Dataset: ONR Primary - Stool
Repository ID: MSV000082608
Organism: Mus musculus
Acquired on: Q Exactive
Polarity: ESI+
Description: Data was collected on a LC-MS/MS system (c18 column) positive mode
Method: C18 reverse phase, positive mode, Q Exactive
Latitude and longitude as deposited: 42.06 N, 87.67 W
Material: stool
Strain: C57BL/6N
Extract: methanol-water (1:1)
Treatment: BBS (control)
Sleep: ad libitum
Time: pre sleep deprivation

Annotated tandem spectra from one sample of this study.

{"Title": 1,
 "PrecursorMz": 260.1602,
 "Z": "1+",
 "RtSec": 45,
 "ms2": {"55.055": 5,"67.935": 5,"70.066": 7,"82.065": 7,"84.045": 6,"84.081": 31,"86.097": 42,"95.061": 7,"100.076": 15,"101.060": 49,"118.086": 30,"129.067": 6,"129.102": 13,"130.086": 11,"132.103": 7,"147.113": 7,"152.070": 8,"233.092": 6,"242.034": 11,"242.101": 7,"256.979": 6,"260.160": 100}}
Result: Composition C11H22N3O4+; not identified further. Estimated probability 0.95.
Assigned peaks: 55.055 = C4H7+ | 70.066 = C4H8N+ (C7H14N2O4 lost) | 82.065 = C5H8N+ (C6H14N2O4 lost) | 84.045 = C4H6NO+ (C7H16N2O3 lost) | 84.081 = C5H10N+ (C6H12N2O4 lost) | 86.097 = C5H12N+ (C6H10N2O4 lost) | 95.061 = C5H7N2+ (C6H15NO4 lost) | 100.076 = C5H10NO+ (C6H12N2O3 lost) | 101.060 = C5H9O2+ (C6H13N3O2 lost) | 118.086 = C5H12NO2+ (C6H10N2O2 lost) | 129.067 = C5H9N2O2+ (C6H13NO2 lost) | 129.102 = C6H13N2O+ (C5H9NO3 lost) | 130.086 = C6H12NO2+ (C5H10N2O2 lost) | 132.103 = C6H14NO2+ (C5H8N2O2 lost) | 147.113 = C6H15N2O2+ (C5H7NO2 lost) | 152.070 = C8H10NO2+ (C3H12N2O2 lost) | 260.160 = C11H22N3O4+ precursor

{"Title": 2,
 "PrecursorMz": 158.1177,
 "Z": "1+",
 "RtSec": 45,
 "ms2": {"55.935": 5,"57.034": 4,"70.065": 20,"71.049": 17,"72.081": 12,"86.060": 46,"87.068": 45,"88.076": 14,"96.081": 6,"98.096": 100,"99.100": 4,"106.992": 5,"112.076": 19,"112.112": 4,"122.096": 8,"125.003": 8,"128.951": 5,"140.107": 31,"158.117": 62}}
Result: Ion C8H16NO2+, likely [M+H]+ of C8H15NO2; structure open. Estimated probability 0.76.
Assigned peaks: 57.034 = C3H5O+ (C5H11NO lost) | 70.065 = C4H8N+ (C4H8O2 lost) | 71.049 = C4H7O+ (C4H9NO lost) | 72.081 = C4H10N+ (C4H6O2 lost) | 86.060 = C4H8NO+ (C4H8O lost) | 88.076 = C4H10NO+ (C4H6O lost) | 96.081 = C6H10N+ (C2H6O2 lost) | 98.096 = C6H12N+ (C2H4O2 lost) | 112.076 = C6H10NO+ (C2H6O lost) | 112.112 = C7H14N+ (CH2O2 lost) | 122.096 = C8H12N+ (2 H2O lost) | 140.107 = C8H14NO+ (H2O lost) | 158.117 = C8H16NO2+ precursor

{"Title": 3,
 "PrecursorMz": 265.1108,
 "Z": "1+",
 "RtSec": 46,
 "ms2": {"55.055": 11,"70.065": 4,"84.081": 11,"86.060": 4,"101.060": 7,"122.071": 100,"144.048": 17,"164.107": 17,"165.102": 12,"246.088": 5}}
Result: Composition C12H17N4OS+; not identified further. Class: Diazines. Estimated probability 0.99.
Assigned peaks: 55.055 = C4H7+ | 70.065 = C4H8N+ (C8H9N3OS lost) | 84.081 = C5H10N+ (C7H7N3OS lost) | 86.060 = C4H8NO+ (C8H9N3S lost) | 122.071 = C6H8N3+ (C6H9NOS lost) | 144.048 = C6H10NOS+ (C6H7N3 lost) | 164.107 = C10H14NO+ (C2H3N3S lost) | 165.102 = C9H13N2O+ (C3H4N2S lost)

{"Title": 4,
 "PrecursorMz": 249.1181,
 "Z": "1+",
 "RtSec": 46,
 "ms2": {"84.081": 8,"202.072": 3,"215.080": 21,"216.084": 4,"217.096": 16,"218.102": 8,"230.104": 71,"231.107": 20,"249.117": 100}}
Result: Unassigned.

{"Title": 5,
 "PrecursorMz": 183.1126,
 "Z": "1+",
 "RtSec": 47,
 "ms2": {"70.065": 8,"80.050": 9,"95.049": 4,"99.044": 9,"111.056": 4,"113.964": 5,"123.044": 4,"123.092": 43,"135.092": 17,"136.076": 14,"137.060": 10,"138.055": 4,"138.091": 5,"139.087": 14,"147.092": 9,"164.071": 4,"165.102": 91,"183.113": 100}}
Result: Composition C9H15N2O2+; not identified further. Estimated probability 0.95.
Assigned peaks: 70.065 = C4H8N+ (C5H7NO2 lost) | 80.050 = C5H6N+ (C4H9NO2 lost) | 95.049 = C6H7O+ (C3H8N2O lost) | 99.044 = C5H7O2+ (C4H8N2 lost) | 111.056 = C5H7N2O+ (C4H8O lost) | 123.044 = C7H7O2+ (C2H8N2 lost) | 123.092 = C7H11N2+ (C2H4O2 lost) | 135.092 = C8H11N2+ (CH4O2 lost) | 136.076 = C8H10NO+ (CH5NO lost) | 137.060 = C8H9O2+ (CH6N2 lost) | 138.055 = C7H8NO2+ (C2H7N lost) | 138.091 = C8H12NO+ (CH3NO lost) | 139.087 = C7H11N2O+ (C2H4O lost) | 147.092 = C9H11N2+ (2 H2O lost) | 165.102 = C9H13N2O+ (H2O lost) | 183.113 = C9H15N2O2+ precursor

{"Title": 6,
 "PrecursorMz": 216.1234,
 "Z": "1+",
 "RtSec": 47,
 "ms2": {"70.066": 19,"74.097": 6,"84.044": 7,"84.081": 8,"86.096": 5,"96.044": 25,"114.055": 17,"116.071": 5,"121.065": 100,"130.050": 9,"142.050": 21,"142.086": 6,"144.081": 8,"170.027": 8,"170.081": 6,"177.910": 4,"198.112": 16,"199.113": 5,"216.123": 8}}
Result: Ion C10H18NO4+, likely [M+H]+ of C10H17NO4; structure open. Estimated probability 0.82.
Assigned peaks: 70.066 = C4H8N+ (C6H10O4 lost) | 74.097 = C4H12N+ (C6H6O4 lost) | 84.044 = C4H6NO+ (C6H12O3 lost) | 84.081 = C5H10N+ (C5H8O4 lost) | 86.096 = C5H12N+ (C5H6O4 lost) | 96.044 = C5H6NO+ (C5H12O3 lost) | 114.055 = C5H8NO2+ (C5H10O2 lost) | 116.071 = C5H10NO2+ (C5H8O2 lost) | 121.065 = C8H9O+ (C2H9NO3 lost) | 130.050 = C5H8NO3+ (C5H10O lost) | 142.050 = C6H8NO3+ (C4H10O lost) | 142.086 = C7H12NO2+ (C3H6O2 lost) | 144.081 = C10H10N+ (H8O4 lost) | 170.081 = C8H12NO3+ (C2H6O lost) | 198.112 = C10H16NO3+ (H2O lost) | 216.123 = C10H18NO4+ precursor

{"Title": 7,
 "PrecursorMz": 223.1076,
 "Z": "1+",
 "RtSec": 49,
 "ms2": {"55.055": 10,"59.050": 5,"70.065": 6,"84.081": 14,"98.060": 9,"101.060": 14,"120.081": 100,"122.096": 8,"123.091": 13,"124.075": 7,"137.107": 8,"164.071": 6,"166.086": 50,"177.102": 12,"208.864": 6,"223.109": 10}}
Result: Tentative: Glycyl-L-phenylalanine (C11H14N2O3, [M+H]+), C(c1ccccc1)C(NC(=O)CN)C(=O)O, or a close isomer.
Assigned peaks: 55.055 = C4H7+ (C7H8N2O3 lost) | 70.065 = C4H8N+ (C7H7NO3 lost) | 84.081 = C5H10N+ (C6H5NO3 lost) | 101.060 = C5H9O2+ (C6H6N2O lost) | 120.081 = C8H10N+ (C3H5NO3 lost) | 122.096 = C8H12N+ (C3H3NO3 lost) | 166.086 = C9H12NO2+ (C2H3NO lost) | 177.102 = C10H13N2O+ (CH2O2 lost) | 223.109 = C11H15N2O3+ precursor

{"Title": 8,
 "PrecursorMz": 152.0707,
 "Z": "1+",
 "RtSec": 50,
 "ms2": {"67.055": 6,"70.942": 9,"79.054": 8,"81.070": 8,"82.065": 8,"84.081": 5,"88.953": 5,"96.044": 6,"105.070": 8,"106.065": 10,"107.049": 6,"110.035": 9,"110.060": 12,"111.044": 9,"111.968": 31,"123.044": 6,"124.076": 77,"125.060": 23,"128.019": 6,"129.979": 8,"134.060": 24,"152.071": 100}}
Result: Composition C8H10NO2+; not identified further. Estimated probability 1.00.
Assigned peaks: 67.055 = C5H7+ (C3H3NO2 lost) | 79.054 = C6H7+ (C2H3NO2 lost) | 81.070 = C6H9+ (C2HNO2 lost) | 82.065 = C5H8N+ (C3H2O2 lost) | 96.044 = C5H6NO+ (C3H4O lost) | 106.065 = C7H8N+ (CH2O2 lost) | 107.049 = C7H7O+ (CH3NO lost) | 110.060 = C6H8NO+ (C2H2O lost) | 111.044 = C6H7O2+ (C2H3N lost) | 123.044 = C7H7O2+ (CH3N lost) | 124.076 = C7H10NO+ (CO lost) | 125.060 = C7H9O2+ (HCN lost) | 134.060 = C8H8NO+ (H2O lost) | 152.071 = C8H10NO2+ precursor

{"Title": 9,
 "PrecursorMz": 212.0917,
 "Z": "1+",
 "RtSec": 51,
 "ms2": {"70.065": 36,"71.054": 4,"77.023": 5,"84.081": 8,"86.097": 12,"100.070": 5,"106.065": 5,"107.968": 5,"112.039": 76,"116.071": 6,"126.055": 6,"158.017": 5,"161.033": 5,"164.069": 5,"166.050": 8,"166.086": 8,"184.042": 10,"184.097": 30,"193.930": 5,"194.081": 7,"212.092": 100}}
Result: Composition C10H14NO4+; not identified further. Estimated probability 0.99.
Assigned peaks: 70.065 = C4H8N+ (C6H6O4 lost) | 77.023 = C2H5O3+ (C8H9NO lost) | 84.081 = C5H10N+ (C5H4O4 lost) | 106.065 = C7H8N+ (C3H6O4 lost) | 112.039 = C5H6NO2+ (C5H8O2 lost) | 116.071 = C5H10NO2+ (C5H4O2 lost) | 126.055 = C6H8NO2+ (C4H6O2 lost) | 166.050 = C8H8NO3+ (C2H6O lost) | 166.086 = C9H12NO2+ (CH2O2 lost) | 184.097 = C9H14NO3+ (CO lost) | 194.081 = C10H12NO3+ (H2O lost) | 212.092 = C10H14NO4+ precursor

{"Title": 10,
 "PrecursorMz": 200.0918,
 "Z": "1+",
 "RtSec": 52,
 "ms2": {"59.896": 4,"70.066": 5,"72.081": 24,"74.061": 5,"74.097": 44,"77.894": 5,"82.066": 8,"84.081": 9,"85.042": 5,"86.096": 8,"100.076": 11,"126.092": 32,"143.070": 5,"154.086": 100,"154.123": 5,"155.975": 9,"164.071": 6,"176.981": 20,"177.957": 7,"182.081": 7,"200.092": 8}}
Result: Composition C9H14NO4+; not identified further. Estimated probability 1.00.
Assigned peaks: 70.066 = C4H8N+ (C5H6O4 lost) | 72.081 = C4H10N+ (C5H4O4 lost) | 74.061 = C3H8NO+ (C6H6O3 lost) | 82.066 = C5H8N+ (C4H6O4 lost) | 84.081 = C5H10N+ (C4H4O4 lost) | 86.096 = C5H12N+ (C4H2O4 lost) | 100.076 = C5H10NO+ (C4H4O3 lost) | 126.092 = C7H12NO+ (C2H2O3 lost) | 143.070 = C7H11O3+ (C2H3NO lost) | 154.086 = C8H12NO2+ (CH2O2 lost) | 164.071 = C9H10NO2+ (2 H2O lost) | 182.081 = C9H12NO3+ (H2O lost) | 200.092 = C9H14NO4+ precursor
Ranked candidates for C9H13NO4 [M+H]+: 1-(2-oxopropanoyl)piperidine-2-carboxylic acid, CC(=O)C(=O)N1CCCCC1C(=O)O, p=0.24 | 1-(2-oxobutanoyl)pyrrolidine-2-carboxylic acid, CCC(=O)C(=O)N1CCCC1C(=O)O, p=0.06 | not listed, p=0.70

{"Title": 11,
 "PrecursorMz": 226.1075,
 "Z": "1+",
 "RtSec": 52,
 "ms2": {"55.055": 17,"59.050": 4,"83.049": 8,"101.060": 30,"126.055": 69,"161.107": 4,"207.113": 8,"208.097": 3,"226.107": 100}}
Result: Ion C11H16NO4+, likely [M+H]+ of C11H15NO4; structure open. Estimated probability 0.94.
Assigned peaks: 55.055 = C4H7+ (C7H9NO4 lost) | 59.050 = C3H7O+ (C8H9NO3 lost) | 83.049 = C5H7O+ (C6H9NO3 lost) | 101.060 = C5H9O2+ (C6H7NO2 lost) | 126.055 = C6H8NO2+ (C5H8O2 lost) | 208.097 = C11H14NO3+ (H2O lost) | 226.107 = C11H16NO4+ precursor
Ranked candidates for C11H15NO4 [M+H]+: 5-(3-hydroxy-2-methyl-4-oxo-1-pyridinyl)pentanoic acid, Cc1c(O)c(=O)ccn1CCCCC(=O)O, p=0.17 | Cc1cc(O)cc(=O)n1CCCCC(=O)O (in silico), p=0.06 | not listed, p=0.77

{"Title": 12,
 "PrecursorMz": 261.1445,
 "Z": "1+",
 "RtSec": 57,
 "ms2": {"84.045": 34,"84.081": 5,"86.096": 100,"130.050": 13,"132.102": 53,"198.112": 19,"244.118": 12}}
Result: C11H20N2O5, seen as [M+H]+. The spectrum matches gamma-Glutamylleucine, CC(C)CC(NC(=O)CCC(N)C(=O)O)C(=O)O (MSI level 2). Stereochemistry is not determined.
Assigned peaks: 84.045 = C4H6NO+ (C7H15NO4 lost) | 86.096 = C5H12N+ (C6H9NO5 lost) | 130.050 = C5H8NO3+ (C6H13NO2 lost) | 132.102 = C6H14NO2+ (C5H7NO3 lost) | 198.112 = C10H16NO3+ (CH5NO2 lost) | 244.118 = C11H18NO5+ (NH3 lost)

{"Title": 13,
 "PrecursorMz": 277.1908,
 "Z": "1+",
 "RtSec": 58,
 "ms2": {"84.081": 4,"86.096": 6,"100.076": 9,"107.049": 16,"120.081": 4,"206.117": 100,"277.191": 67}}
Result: Ion C16H25N2O2+, likely [M+H]+ of C16H24N2O2; structure open. Estimated probability 0.91.
Assigned peaks: 84.081 = C5H10N+ (C11H15NO2 lost) | 86.096 = C5H12N+ (C11H13NO2 lost) | 100.076 = C5H10NO+ (C11H15NO lost) | 107.049 = C7H7O+ (C9H18N2O lost) | 120.081 = C8H10N+ (C8H15NO2 lost) | 206.117 = C12H16NO2+ (C4H9N lost) | 277.191 = C16H25N2O2+ precursor
Ranked candidates for C16H24N2O2 [M+H]+: O=C(CCc1ccc(O)cc1)NCCCN1CCCC1 (in silico), p=0.21 | not listed, p=0.79

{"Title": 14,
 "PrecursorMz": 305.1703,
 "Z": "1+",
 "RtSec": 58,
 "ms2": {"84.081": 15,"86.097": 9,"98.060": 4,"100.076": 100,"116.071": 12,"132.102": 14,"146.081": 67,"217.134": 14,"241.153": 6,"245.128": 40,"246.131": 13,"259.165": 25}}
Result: Ion C13H25N2O6+, likely [M+H]+ of C13H24N2O6; structure open. Class: Carboxylic acids and derivatives. Estimated probability 0.96.
Assigned peaks: 84.081 = C5H10N+ | 86.097 = C5H12N+ | 98.060 = C5H8NO+ | 100.076 = C5H10NO+ | 116.071 = C5H10NO2+ (C8H15NO4 lost) | 132.102 = C6H14NO2+ (C7H11NO4 lost) | 146.081 = C6H12NO3+ (C7H13NO3 lost) | 259.165 = C12H23N2O4+ (CH2O2 lost)
Ranked candidates for C13H24N2O6 [M+H]+: CCC(C)C(NC(=O)C(NC(C)C(=O)O)C(C)O)C(=O)O (in silico), p=0.05 | CCC(C)C(NC(=O)C(C)NC(C(=O)O)C(C)O)C(=O)O (in silico), p=0.05 | not listed, p=0.90

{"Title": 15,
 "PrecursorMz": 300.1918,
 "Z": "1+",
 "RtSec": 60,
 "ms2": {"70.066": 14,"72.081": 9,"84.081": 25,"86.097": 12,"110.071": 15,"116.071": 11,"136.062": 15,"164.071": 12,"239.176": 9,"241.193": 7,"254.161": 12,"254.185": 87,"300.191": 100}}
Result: Ion C14H26N3O4+, likely [M+H]+ of C14H25N3O4; structure open. Estimated probability 0.92.
Assigned peaks: 70.066 = C4H8N+ | 72.081 = C4H10N+ | 84.081 = C5H10N+ | 86.097 = C5H12N+ | 110.071 = C5H8N3+ (C9H18O4 lost) | 116.071 = C5H10NO2+ (C9H16N2O2 lost) | 164.071 = C9H10NO2+ (C5H16N2O2 lost) | 239.176 = C13H23N2O2+ (CH3NO2 lost) | 254.185 = C13H24N3O2+ (CH2O2 lost) | 300.191 = C14H26N3O4+ precursor

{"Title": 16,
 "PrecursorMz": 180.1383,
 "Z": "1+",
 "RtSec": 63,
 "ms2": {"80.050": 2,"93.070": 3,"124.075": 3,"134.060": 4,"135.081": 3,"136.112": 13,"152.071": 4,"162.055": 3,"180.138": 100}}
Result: Composition C11H18NO+; not identified further. Possibly formed in the source. Estimated probability 0.99.
Assigned peaks: 80.050 = C5H6N+ (C6H12O lost) | 93.070 = C7H9+ (C4H9NO lost) | 124.075 = C7H10NO+ (C4H8 lost) | 135.081 = C9H11O+ (C2H7N lost) | 136.112 = C9H14N+ (C2H4O lost) | 180.138 = C11H18NO+ precursor

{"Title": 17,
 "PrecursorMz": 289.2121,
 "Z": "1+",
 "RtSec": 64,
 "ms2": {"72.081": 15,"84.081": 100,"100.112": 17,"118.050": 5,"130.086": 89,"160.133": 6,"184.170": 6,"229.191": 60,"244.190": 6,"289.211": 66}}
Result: Ion C14H29N2O4+, likely [M+H]+ of C14H28N2O4; structure open. Estimated probability 0.96.
Assigned peaks: 72.081 = C4H10N+ | 84.081 = C5H10N+ | 100.112 = C6H14N+ (C8H15NO4 lost) | 118.050 = C4H8NO3+ (C10H21NO lost) | 130.086 = C6H12NO2+ (C8H17NO2 lost) | 160.133 = C8H18NO2+ (C6H11NO2 lost) | 184.170 = C11H22NO+ (C3H7NO3 lost) | 229.191 = C12H25N2O2+ (C2H4O2 lost) | 244.190 = C13H26NO3+ (CH3NO lost) | 289.211 = C14H29N2O4+ precursor

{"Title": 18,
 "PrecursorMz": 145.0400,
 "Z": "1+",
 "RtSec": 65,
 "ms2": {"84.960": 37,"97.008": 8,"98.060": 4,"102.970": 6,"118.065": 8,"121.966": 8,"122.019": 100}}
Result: Unassigned.

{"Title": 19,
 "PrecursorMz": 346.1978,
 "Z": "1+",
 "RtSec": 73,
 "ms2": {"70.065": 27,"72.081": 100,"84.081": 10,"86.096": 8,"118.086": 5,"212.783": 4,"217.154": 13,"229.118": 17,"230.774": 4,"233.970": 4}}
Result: Ion C15H28N3O6+, likely [M+H]+ of C15H27N3O6; structure open. Class: Carboxylic acids and derivatives. Estimated probability 0.95.
Assigned peaks: 70.065 = C4H8N+ | 72.081 = C4H10N+ | 84.081 = C5H10N+ | 86.096 = C5H12N+ | 118.086 = C5H12NO2+ | 217.154 = C10H21N2O3+ (C5H7NO3 lost) | 229.118 = C10H17N2O4+ (C5H11NO2 lost)

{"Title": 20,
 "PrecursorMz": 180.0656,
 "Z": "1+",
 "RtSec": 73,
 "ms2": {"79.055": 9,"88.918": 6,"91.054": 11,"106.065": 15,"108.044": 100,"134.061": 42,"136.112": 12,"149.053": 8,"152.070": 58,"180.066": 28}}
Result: Composition C9H10NO3+; not identified further. Estimated probability 1.00.
Assigned peaks: 79.055 = C6H7+ (C3H3NO3 lost) | 91.054 = C7H7+ (C2H3NO3 lost) | 106.065 = C7H8N+ (C2H2O3 lost) | 108.044 = C6H6NO+ (C3H4O2 lost) | 134.061 = C8H8NO+ (CH2O2 lost) | 152.070 = C8H10NO2+ (CO lost) | 180.066 = C9H10NO3+ precursor
Ranked candidates: 2-[2-formyl-5-(hydroxymethyl)pyrrol-1-yl]propanoic acid, CC(C(=O)O)n1c(C=O)ccc1CO as [M+H-H2O]+ (in silico), p=0.17 | CC1C(=O)OCc2ccc(C=O)n21 as [M+H]+, p=0.04 | not listed, p=0.79

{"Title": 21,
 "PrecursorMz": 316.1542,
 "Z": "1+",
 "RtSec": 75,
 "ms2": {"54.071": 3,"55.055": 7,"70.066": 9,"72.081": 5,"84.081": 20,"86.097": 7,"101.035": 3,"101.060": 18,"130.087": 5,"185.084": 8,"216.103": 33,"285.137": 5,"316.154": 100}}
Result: Composition C18H22NO4+; not identified further. Estimated probability 0.95.
Assigned peaks: 55.055 = C4H7+ | 70.066 = C4H8N+ | 72.081 = C4H10N+ | 84.081 = C5H10N+ | 86.097 = C5H12N+ | 101.060 = C5H9O2+ | 130.087 = C6H12NO2+ (C12H10O2 lost) | 185.084 = C12H11NO+• | 216.103 = C13H14NO2+ (C5H8O2 lost) | 285.137 = C17H19NO3+• | 316.154 = C18H22NO4+ precursor

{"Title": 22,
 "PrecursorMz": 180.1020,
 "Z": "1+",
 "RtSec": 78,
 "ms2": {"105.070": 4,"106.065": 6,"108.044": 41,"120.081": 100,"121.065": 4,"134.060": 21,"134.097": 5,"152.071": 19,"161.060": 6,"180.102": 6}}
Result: Ion C10H14NO2+, likely [M+H]+ of C10H13NO2; structure open. Estimated probability 0.96.
Assigned peaks: 105.070 = C8H9+ (C2H5NO2 lost) | 106.065 = C7H8N+ (C3H6O2 lost) | 108.044 = C6H6NO+ (C4H8O lost) | 120.081 = C8H10N+ (C2H4O2 lost) | 121.065 = C8H9O+ (C2H5NO lost) | 134.060 = C8H8NO+ (C2H6O lost) | 134.097 = C9H12N+ (CH2O2 lost) | 152.071 = C8H10NO2+ (C2H4 lost) | 180.102 = C10H14NO2+ precursor
Ranked candidates for C10H13NO2 [M+H]+: N-[4-(2-hydroxyethyl)phenyl]acetamide, CC(=O)Nc1ccc(CCO)cc1, p=0.06 | Methyl l-phenylalaninate, COC(=O)C(N)Cc1ccccc1, p=0.04 | not listed, p=0.90

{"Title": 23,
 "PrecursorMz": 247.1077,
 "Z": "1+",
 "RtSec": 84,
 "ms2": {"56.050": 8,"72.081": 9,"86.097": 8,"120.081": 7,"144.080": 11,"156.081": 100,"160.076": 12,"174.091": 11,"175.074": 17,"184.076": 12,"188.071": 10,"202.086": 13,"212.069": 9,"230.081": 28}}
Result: Ion C13H15N2O3+, likely [M+H]+ of C13H14N2O3; structure open. Estimated probability 0.95.
Assigned peaks: 56.050 = C3H6N+ (C10H9NO3 lost) | 72.081 = C4H10N+ (C9H5NO3 lost) | 120.081 = C8H10N+ (C5H5NO3 lost) | 144.080 = C10H10N+ (C3H5NO3 lost) | 156.081 = C11H10N+ (C2H5NO3 lost) | 160.076 = C10H10NO+ (C3H5NO2 lost) | 174.091 = C11H12NO+ (C2H3NO2 lost) | 175.074 = C11H11O2+ (C2H4N2O lost) | 184.076 = C12H10NO+ (CH5NO2 lost) | 188.071 = C11H10NO2+ (C2H5NO lost) | 202.086 = C12H12NO2+ (CH3NO lost) | 230.081 = C13H12NO3+ (NH3 lost)
Ranked candidates for C13H14N2O3 [M+H]+: O=C(O)C1Cc2c([nH]c3ccccc23)C(CO)N1, p=0.36 | N-Acetyltryptophan, CC(=O)NC(Cc1c[nH]c2ccccc12)C(=O)O, p=0.04 | not listed, p=0.60

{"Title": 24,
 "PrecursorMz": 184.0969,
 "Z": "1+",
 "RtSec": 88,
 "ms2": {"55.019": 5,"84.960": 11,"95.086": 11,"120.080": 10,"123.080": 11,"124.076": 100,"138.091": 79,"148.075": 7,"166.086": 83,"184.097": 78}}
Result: Composition C9H14NO3+; not identified further. Estimated probability 1.00.
Assigned peaks: 55.019 = C3H3O+ (C6H11NO2 lost) | 95.086 = C7H11+ (C2H3NO3 lost) | 120.080 = C8H10N+ (CH2O2 + H2O lost) | 123.080 = C8H11O+ (CH3NO2 lost) | 124.076 = C7H10NO+ (C2H4O2 lost) | 138.091 = C8H12NO+ (CH2O2 lost) | 148.075 = C9H10NO+ (2 H2O lost) | 166.086 = C9H12NO2+ (H2O lost) | 184.097 = C9H14NO3+ precursor

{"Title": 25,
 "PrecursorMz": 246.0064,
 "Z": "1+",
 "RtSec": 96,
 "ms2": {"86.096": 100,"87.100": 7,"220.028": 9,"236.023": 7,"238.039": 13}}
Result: No annotation.
